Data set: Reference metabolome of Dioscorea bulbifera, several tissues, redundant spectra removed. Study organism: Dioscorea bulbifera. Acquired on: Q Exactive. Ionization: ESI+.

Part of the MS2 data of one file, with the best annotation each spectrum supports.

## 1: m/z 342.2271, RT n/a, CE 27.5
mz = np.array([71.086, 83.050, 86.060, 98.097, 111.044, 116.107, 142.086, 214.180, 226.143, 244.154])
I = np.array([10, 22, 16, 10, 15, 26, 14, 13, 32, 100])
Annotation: Tentative composition C18H32NO5+.
Peaks:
  244.154: C12H22NO4+ (loss of C6H10O)
  226.143: C12H20NO3+
  214.180: C12H24NO2+
  142.086: C7H12NO2+
  116.107: C6H14NO+
  111.044: C6H7O2+
  98.097: C6H12N+
  86.060: C4H8NO+
  83.050: C5H7O+
  71.086: C5H11+

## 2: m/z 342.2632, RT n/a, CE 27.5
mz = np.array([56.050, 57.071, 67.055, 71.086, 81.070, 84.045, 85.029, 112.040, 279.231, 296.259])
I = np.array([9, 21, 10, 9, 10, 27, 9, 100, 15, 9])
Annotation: The ion is C19H36NO4+.
Peaks:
  296.259: C18H34NO2+ (loss of CH2O2)
  279.231: C18H31O2+ (loss of CH5NO2)
  112.040: C5H6NO2+
  85.029: C4H5O2+
  84.045: C4H6NO+
  81.070: C6H9+
  71.086: C5H11+
  67.055: C5H7+
  57.071: C4H9+
  56.050: C3H6N+

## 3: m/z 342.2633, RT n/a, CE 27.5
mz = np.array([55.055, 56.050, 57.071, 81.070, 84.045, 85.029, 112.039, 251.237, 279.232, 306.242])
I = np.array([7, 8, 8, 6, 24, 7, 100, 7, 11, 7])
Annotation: The ion is C19H36NO4+.
Peaks:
  306.242: C19H32NO2+ (loss of 2 H2O)
  279.232: C18H31O2+ (loss of CH5NO2)
  251.237: C17H31O+ (loss of C2H5NO3)
  112.039: C5H6NO2+
  85.029: C4H5O2+
  84.045: C4H6NO+
  81.070: C6H9+
  57.071: C4H9+
  56.050: C3H6N+
  55.055: C4H7+

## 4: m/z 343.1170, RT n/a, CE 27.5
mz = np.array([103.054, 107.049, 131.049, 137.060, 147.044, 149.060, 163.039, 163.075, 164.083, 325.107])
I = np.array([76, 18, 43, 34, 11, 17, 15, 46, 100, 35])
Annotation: The ion is C19H19O6+.
Peaks:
  325.107: C19H17O5+ (loss of H2O)
  164.083: C10H12O2+•
  163.075: C10H11O2+
  163.039: C9H7O3+
  149.060: C9H9O2+
  147.044: C9H7O2+
  137.060: C8H9O2+
  131.049: C9H7O+
  107.049: C7H7O+
  103.054: C8H7+

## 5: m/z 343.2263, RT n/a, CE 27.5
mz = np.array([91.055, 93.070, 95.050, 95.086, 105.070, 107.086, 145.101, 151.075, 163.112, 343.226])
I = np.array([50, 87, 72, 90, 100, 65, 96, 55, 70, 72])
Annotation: The ion is C22H31O3+.
Peaks:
  343.226: C22H31O3+ (precursor)
  163.112: C11H15O+
  151.075: C9H11O2+
  145.101: C11H13+
  107.086: C8H11+
  105.070: C8H9+
  95.086: C7H11+
  95.050: C6H7O+
  93.070: C7H9+
  91.055: C7H7+

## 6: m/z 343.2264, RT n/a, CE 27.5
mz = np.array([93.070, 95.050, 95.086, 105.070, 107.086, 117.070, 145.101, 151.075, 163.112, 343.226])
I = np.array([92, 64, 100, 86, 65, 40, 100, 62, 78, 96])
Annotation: The ion is C22H31O3+.
Peaks:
  343.226: C22H31O3+ (precursor)
  163.112: C11H15O+
  151.075: C9H11O2+
  145.101: C11H13+
  117.070: C9H9+
  107.086: C8H11+
  105.070: C8H9+
  95.086: C7H11+
  95.050: C6H7O+
  93.070: C7H9+

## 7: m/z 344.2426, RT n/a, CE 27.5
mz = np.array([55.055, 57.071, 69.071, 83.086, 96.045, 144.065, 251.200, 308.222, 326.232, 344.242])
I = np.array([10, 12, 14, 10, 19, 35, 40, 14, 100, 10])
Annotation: Ion C18H34NO5+, likely [M+H]+ of C18H33NO5; structure open.
Peaks:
  344.242: C18H34NO5+ (precursor)
  326.232: C18H32NO4+ (loss of H2O)
  308.222: C18H30NO3+ (loss of 2 H2O)
  251.200: C16H27O2+ (loss of C2H7NO3)
  144.065: C6H10NO3+
  96.045: C5H6NO+
  83.086: C6H11+
  69.071: C5H9+
  57.071: C4H9+
  55.055: C4H7+

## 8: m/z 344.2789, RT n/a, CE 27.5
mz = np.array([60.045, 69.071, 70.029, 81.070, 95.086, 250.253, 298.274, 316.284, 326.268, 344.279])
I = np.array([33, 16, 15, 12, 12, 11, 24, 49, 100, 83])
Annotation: The ion is C19H38NO4+.
Peaks:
  344.279: C19H38NO4+ (precursor)
  326.268: C19H36NO3+ (loss of H2O)
  316.284: C18H38NO3+ (loss of CO)
  298.274: C18H36NO2+ (loss of CH2O2)
  250.253: C17H32N+ (loss of C2H6O4)
  95.086: C7H11+
  81.070: C6H9+
  70.029: C3H4NO+
  69.071: C5H9+
  60.045: C2H6NO+

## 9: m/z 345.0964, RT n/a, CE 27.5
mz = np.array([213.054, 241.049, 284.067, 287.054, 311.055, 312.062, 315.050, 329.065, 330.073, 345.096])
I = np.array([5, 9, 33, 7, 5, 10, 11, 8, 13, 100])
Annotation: Level 3: related to the [M+H]+ ion of Quercetin Pentamethyl Ether, COc1cc(OC)c2c(=O)c(OC)c(-c3ccc(OC)c(OC)c3)oc2c1, with -C2H4 (-28.0313 Da). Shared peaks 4, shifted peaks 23. That gives C18H16O7 ([M+H]+). The formula is firmer than the structure.
Peaks:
  345.096: C18H17O7+ (precursor)
  330.073: C17H14O7+•
  329.065: C17H13O7+ (loss of CH4)
  315.050: C16H11O7+ (loss of C2H6)
  312.062: C17H12O6+•
  311.055: C17H11O6+ (loss of CH6O)
  287.054: C15H11O6+ (loss of C3H6O)
  284.067: C16H12O5+•
  241.049: C14H9O4+
  213.054: C13H9O3+

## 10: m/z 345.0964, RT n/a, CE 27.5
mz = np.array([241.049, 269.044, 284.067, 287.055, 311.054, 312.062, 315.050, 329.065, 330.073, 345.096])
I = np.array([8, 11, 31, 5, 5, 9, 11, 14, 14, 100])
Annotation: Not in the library, but it fragments like Quercetin Pentamethyl Ether (COc1cc(OC)c2c(=O)c(OC)c(-c3ccc(OC)c(OC)c3)oc2c1) offset by -28.0313 = -C2H4. (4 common, 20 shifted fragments) Ion C18H17O7+, neutral C18H16O7. The scaffold is a hypothesis.
Peaks:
  345.096: C18H17O7+ (precursor)
  330.073: C17H14O7+•
  329.065: C17H13O7+ (loss of CH4)
  315.050: C16H11O7+ (loss of C2H6)
  312.062: C17H12O6+•
  311.054: C17H11O6+ (loss of CH6O)
  287.055: C15H11O6+ (loss of C3H6O)
  284.067: C16H12O5+•
  269.044: C15H9O5+ (loss of C3H8O2)
  241.049: C14H9O4+

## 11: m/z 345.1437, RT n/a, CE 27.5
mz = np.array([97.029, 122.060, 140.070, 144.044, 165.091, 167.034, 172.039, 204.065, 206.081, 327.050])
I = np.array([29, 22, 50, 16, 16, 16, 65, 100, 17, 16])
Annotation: Level 4: C18H20N2O5 | [M+H]+.
Peaks:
  206.081: C11H12NO3+
  204.065: C11H10NO3+
  172.039: C10H6NO2+
  167.034: C8H7O4+
  165.091: C10H13O2+
  144.044: C9H6NO+
  140.070: C7H10NO2+
  122.060: C7H8NO+
  97.029: C5H5O2+

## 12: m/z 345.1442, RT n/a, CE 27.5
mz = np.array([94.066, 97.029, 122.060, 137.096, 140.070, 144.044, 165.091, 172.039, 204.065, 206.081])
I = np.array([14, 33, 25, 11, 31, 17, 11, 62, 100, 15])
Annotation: Formula only (level 4): C18H20N2O5, [M+H]+.
Peaks:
  206.081: C11H12NO3+
  204.065: C11H10NO3+
  172.039: C10H6NO2+
  165.091: C10H13O2+
  144.044: C9H6NO+
  140.070: C7H10NO2+
  137.096: C9H13O+
  122.060: C7H8NO+
  97.029: C5H5O2+
  94.066: C6H8N+
